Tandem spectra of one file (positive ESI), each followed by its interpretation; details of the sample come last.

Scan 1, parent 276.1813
60.081;14 C3H10N+
69.070;8 C5H9+
84.045;10 C4H6NO+
85.029;100 C4H5O2+
103.039;10 C4H7O3+
111.081;30 C7H11O+
115.076;8 C6H11O2+
128.071;32 C6H10NO2+
129.066;12
130.050;23 C5H8NO3+
145.050;11 C6H9O4+
147.077;15
217.107;8 C10H17O5+ (C3H9N lost)
276.180;69 precursor
Best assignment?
[M+H]+ of CAR 6:0;O, C13H25NO5 (rule-based lipid annotation). Only the carbons, unsaturation and extra oxygens of the chain are known. Observed at 1.3 min.

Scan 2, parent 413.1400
74.060;2 C3H8NO+
120.066;18 C4H10NO3+ from *NC(C(=O)O)C(C)O
136.062;100 C5H6N5+ protonated adenine
137.065;2
162.041;73 C6H4N5O+
281.099;65
282.102;4
Best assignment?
[M+H]+ of N6-Threonylcarbamoyladenosine (C15H20N6O8); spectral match. CC(O)C(NC(=O)Nc1ncnc2c1ncn2C1OC(CO)C(O)C1O)C(=O)O. Observed at 1.3 min.

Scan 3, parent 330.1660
60.045;33 C2H6NO+
84.045;19 C4H6NO+
86.097;56 C5H12N+
88.039;10 C3H6NO2+
100.076;5 C5H10NO+
106.050;100 C3H8NO3+
129.066;7 C5H9N2O2+
141.066;7 C6H9N2O2+
154.086;14 C8H12NO2+
168.066;9 C8H10NO3+
197.129;56 C10H17N2O2+
225.124;10 C11H17N2O3+
241.101;7
312.155;9 C14H22N3O5+ (H2O lost)
Annotation?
The ion is C14H24N3O6+. Likely class: Carboxylic acids and derivatives. (p = 1.00). Observed at 1.3 min.
Chance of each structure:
Glu-Leu-Ser, CC(C)CC(NC(=O)C(N)CCC(=O)O)C(=O)NC(CO)C(=O)O as [M+H-H2O]+ 12%
CC(C)CC(NC(=O)C1CCC(=O)N1)C(=O)NC(CO)C(=O)O as [M+H]+ (in silico) 7%
Glu-Ile-Ser, CCC(C)C(NC(=O)C(N)CCC(=O)O)C(=O)NC(CO)C(=O)O as [M+H-H2O]+ 4%
none of these 77%

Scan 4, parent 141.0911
55.055;7 C4H7+ (C4H6O2 lost)
67.055;27 C5H7+ (C3H6O2 lost)
71.050;31 C4H7O+ (C4H6O lost)
79.055;8 C6H7+ (C2H6O2 lost)
81.070;74 C6H9+ (C2H4O2 lost)
95.049;13 C6H7O+ (C2H6O lost)
95.086;100 C7H11+ (CH2O2 lost)
97.065;12 C6H9O+ (C2H4O lost)
99.044;7 C5H7O2+ (C3H6 lost)
99.081;28 C6H11O+ (C2H2O lost)
113.060;6 C6H9O2+ (C2H4 lost)
113.964;12
123.081;15 C8H11O+ (H2O lost)
141.091;13 precursor
Identity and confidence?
The ion is C8H13O2+. (p = 1.00). Observed at 1.4 min.

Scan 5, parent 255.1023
100.076;39
105.034;66 C7H5O+ benzoyl
110.071;17
136.076;28
137.079;5
156.077;14
169.134;50
177.055;11 C10H9O3+ from *C(=O)c1cccc(C(C)C(=O)O)c1
194.072;5
208.097;12
209.096;100 C15H13O+ (CH2O2 lost)
210.099;7
232.009;4
255.103;13 precursor
Which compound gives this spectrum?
Best structure, with high confidence: Ketoprofen, CC(C(=O)O)c1cccc(C(=O)c2ccccc2)c1 (C16H14O3, [M+H]+). Likely class: Benzene and substituted derivatives. (p = 0.92). Observed at 1.4 min.
Chance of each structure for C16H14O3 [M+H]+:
Ketoprofen, CC(C(=O)O)c1cccc(C(=O)c2ccccc2)c1 92%
none of these 8%

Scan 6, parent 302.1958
60.081;11 C3H10N+
81.070;21 C6H9+
84.045;5 C4H6NO+
85.029;100 C4H5O2+
95.086;23 C7H11+
123.081;15 C8H11O+
129.066;4
130.050;9 C5H8NO3+
137.060;9 C8H9O2+
141.091;9 C8H13O2+
144.102;3
225.112;12 C12H17O4+ (C3H11NO lost)
243.123;5 C12H19O5+ (C3H9N lost)
302.196;70 precursor
Which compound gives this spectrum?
[M+H]+ of CAR 8:1;O, C15H27NO5 (rule-based lipid annotation). Observed at 1.5 min.

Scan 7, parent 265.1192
83.061;5 C4H7N2+
84.045;21 C4H6NO+
91.054;16 C7H7+ benzyl/tropylium
101.071;4 C4H9N2O+
120.044;3
129.066;13 C5H9N2O2+
130.050;100 C5H8NO3+ from *C(CCC(N)=O)C(=O)O
132.044;9
136.076;16 C8H10NO+ from *NC(=O)Cc1ccccc1
147.077;12 C5H11N2O3+ from *NC(CCC(N)=O)C(=O)O
162.055;3
198.051;5
247.087;7
265.117;3 precursor
What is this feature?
Putatively Phenylacetylglutamine (C13H16N2O4, [M+H]+): NC(=O)CCC(NC(=O)Cc1ccccc1)C(=O)O. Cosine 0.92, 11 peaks. Observed at 1.5 min.

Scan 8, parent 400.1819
59.050;100 C3H7O+
85.029;5 C4H5O2+
103.075;11 C5H11O2+
105.034;7 C7H5O+
115.076;6 C6H11O2+
117.091;41 C6H13O2+
131.070;77 C6H11O3+
135.102;5 C6H15O3+
141.019;6 C6H5O4+
161.118;19 C8H17O3+
189.112;6 C9H17O4+
207.123;25 C9H19O5+
254.033;5
258.026;6
Best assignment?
Likely formula C15H26O11 ([M+NH4]+, ion C15H30NO11+). Likely class: Organooxygen compounds. (p = 0.97). Observed at 1.5 min.

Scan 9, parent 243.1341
69.070;19 C5H9+
83.061;6 C4H7N2+
84.045;19 C4H6NO+
85.029;13 C4H5O2+
97.065;9 C6H9O+
101.071;8 C4H9N2O+
102.091;3
114.091;14 C6H12NO+
129.066;19 C5H9N2O2+
130.050;100 C5H8NO3+
147.077;25 C5H11N2O3+ (C6H8O lost)
185.081;4
226.108;12 C11H16NO4+ (NH3 lost)
243.134;15 precursor
What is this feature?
Likely formula C11H18N2O4 ([M+H]+, ion C11H19N2O4+). Likely class: Carboxylic acids and derivatives. (p = 0.74). Observed at 1.6 min.

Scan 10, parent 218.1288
56.050;100 C3H6N+
58.066;5 C3H8N+
70.066;4 C4H8N+
84.045;6
91.054;4
97.076;19 C5H9N2+
99.092;5
125.071;5
136.076;9
159.092;6 C10H11N2+ (C2H5NO lost)
187.087;6
218.129;12 precursor
What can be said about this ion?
Formula C12H15N3O, ion [M+H]+. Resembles Noramidopyrine (CNc1c(C)n(C)n(-c2ccccc2)c1=O) but not peak for peak; possibly an isomer. Belongs to Azoles. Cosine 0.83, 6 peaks. Observed at 1.6 min.

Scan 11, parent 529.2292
83.061;3
84.045;12 C4H6NO+
91.054;8 C7H7+
101.071;3
129.066;16 C5H9N2O2+
130.050;100 C5H8NO3+
136.076;15 C8H10NO+
147.077;13 C5H11N2O3+
247.108;5 C13H15N2O3+
248.092;9 C13H14NO4+
265.118;28 C13H17N2O4+
Which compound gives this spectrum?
The ion is C26H33N4O8+. Likely class: Carboxylic acids and derivatives. (p = 1.00). Observed at 1.6 min.
Chance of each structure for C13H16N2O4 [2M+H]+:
Phenylacetylglutamine, NC(=O)CCC(NC(=O)Cc1ccccc1)C(=O)O 30%
none of these 70%

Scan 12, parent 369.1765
57.034;7 C3H5O+
59.050;100 C3H7O+
85.029;2
117.091;39 C6H13O2+
135.102;2
141.018;6 C6H5O4+
159.029;6 C6H7O5+
175.133;3
193.144;27 C9H21O4+
Which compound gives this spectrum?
Likely formula C15H28O10 ([M+H]+, ion C15H29O10+). Likely class: Organooxygen compounds. (p = 0.98). Observed at 1.6 min.

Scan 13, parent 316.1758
60.081;17 C3H10N+
81.070;8 C6H9+
85.029;100 C4H5O2+
86.032;3
109.065;17 C7H9O+
127.075;8 C7H11O2+
137.060;44 C8H9O2+
144.102;6 C7H14NO2+
155.070;27 C8H11O3+
173.081;9 C8H13O4+
211.097;5 C11H15O4+
239.092;9 C12H15O5+ (C3H11NO lost)
257.102;9 C12H17O6+ (C3H9N lost)
316.176;73 precursor
Identity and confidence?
acylcarnitine; CAR 8:2;O2; C15H25NO6; [M+H]+. Observed at 1.6 min.

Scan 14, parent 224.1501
57.034;3
59.050;100 C3H7O+
60.045;10
71.050;4 C4H7O+
88.039;8
91.054;17 C7H7+
103.075;4 C5H11O2+
106.050;24
113.060;7 C6H9O2+
117.091;34 C6H13O2+
131.070;27 C6H11O3+ (C3H11NO2 lost)
149.060;6
161.117;9 C8H17O3+ (CH5NO2 lost)
207.123;3
Best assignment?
The ion is C9H22NO5+. (p = 1.00). Observed at 1.6 min.

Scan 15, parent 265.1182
83.061;4 C4H7N2+
84.045;19 C4H6NO+
91.054;15 C7H7+ benzyl/tropylium
101.071;4 C4H9N2O+
129.066;13 C5H9N2O2+
130.050;100 C5H8NO3+ from *C(CCC(N)=O)C(=O)O
136.076;16 C8H10NO+ from *NC(=O)Cc1ccccc1
147.077;12 C5H11N2O3+ from *NC(CCC(N)=O)C(=O)O
Annotation?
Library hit: Phenylacetylglutamine; C13H16N2O4; [M+H]+; NC(=O)CCC(NC(=O)Cc1ccccc1)C(=O)O. Observed at 1.7 min.

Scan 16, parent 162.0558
57.034;2
59.050;39
69.070;3
91.054;4 C7H7+ (C2HNO2 lost)
105.034;100 C7H5O+ (C2H3NO lost)
106.037;5
118.065;6 C8H8N+ (CO2 lost)
134.060;7 C8H8NO+ (CO lost)
144.045;3
162.055;28 precursor
What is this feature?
The ion is C9H8NO2+. (p = 0.99). Observed at 1.7 min.

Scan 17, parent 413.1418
120.066;20 C4H10NO3+ from *NC(C(=O)O)C(C)O
136.062;100 C5H6N5+ protonated adenine
162.041;83 C6H4N5O+
163.046;2
281.099;71 C10H13N6O4+ from *n1cnc2c(NC(=O)NC(C(=O)O)C(C)O)ncnc21
282.102;3
Best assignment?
N6-Threonylcarbamoyladenosine, C15H20N6O8, [M+H]+, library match (level 2). SMILES CC(O)C(NC(=O)Nc1ncnc2c1ncn2C1OC(CO)C(O)C1O)C(=O)O. Observed at 1.7 min.

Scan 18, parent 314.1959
60.081;18 C3H10N+
84.081;7 C5H10N+
85.029;100 C4H5O2+
93.070;20 C7H9+
107.086;7 C8H11+
135.081;13 C9H11O+
144.102;4 C7H14NO2+
153.091;20 C9H13O2+
204.102;2
237.112;11 C13H17O4+ (C3H11NO lost)
249.124;2
255.123;5 C13H19O5+ (C3H9N lost)
267.134;4
314.196;94 precursor
What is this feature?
Fragments are those of a acylcarnitine. Mass fits CAR 9:2;O, C16H27NO5, as [M+H]+. Observed at 1.7 min.

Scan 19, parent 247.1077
60.081;8 C3H10N+
83.061;9 C4H7N2+
84.045;88 C4H6NO+
85.029;83 C4H5O2+
86.032;6
91.054;52 C7H7+ benzyl/tropylium
101.071;7 C4H9N2O+
102.055;14 C4H8NO2+
129.066;18 C5H9N2O2+
130.050;84 C5H8NO3+ from *C(CCC(N)=O)C(=O)O
136.076;100 C8H10NO+ from *NC(=O)Cc1ccccc1
137.079;3
187.097;14
188.100;3
What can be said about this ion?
Best structure, with high confidence: Phenylacetylglutamine, NC(=O)CCC(NC(=O)Cc1ccccc1)C(=O)O (C13H16N2O4, [M+H-H2O]+). Likely class: Carboxylic acids and derivatives. (p = 0.90). Observed at 1.7 min.
Chance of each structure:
Phenylacetylglutamine, NC(=O)CCC(NC(=O)Cc1ccccc1)C(=O)O as [M+H-H2O]+ 90%
Antineoplaston A10, O=C1CCC(NC(=O)Cc2ccccc2)C(=O)N1 as [M+H]+ 7%
none of these 3%

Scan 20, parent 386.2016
57.034;6 C3H5O+
59.050;100 C3H7O+
85.029;2
99.081;2
117.091;49 C6H13O2+
135.102;3
141.018;7 C6H5O4+
159.029;7 C6H7O5+
175.133;6 C9H19O3+
193.144;64 C9H21O4+
194.147;3
Best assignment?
Likely formula C15H28O10 ([M+NH4]+, ion C15H32NO10+). (p = 0.98). Observed at 1.7 min.

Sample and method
Source: Homo sapiens
MS platform: Q Exactive
Preparation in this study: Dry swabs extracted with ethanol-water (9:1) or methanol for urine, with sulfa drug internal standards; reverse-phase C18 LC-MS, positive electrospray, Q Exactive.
Clinical group: healthy
Extract: methanol
Method: C18 positive ESI, Q Exactive
Material: urine
Study: Amerindians UrbanizationGradient
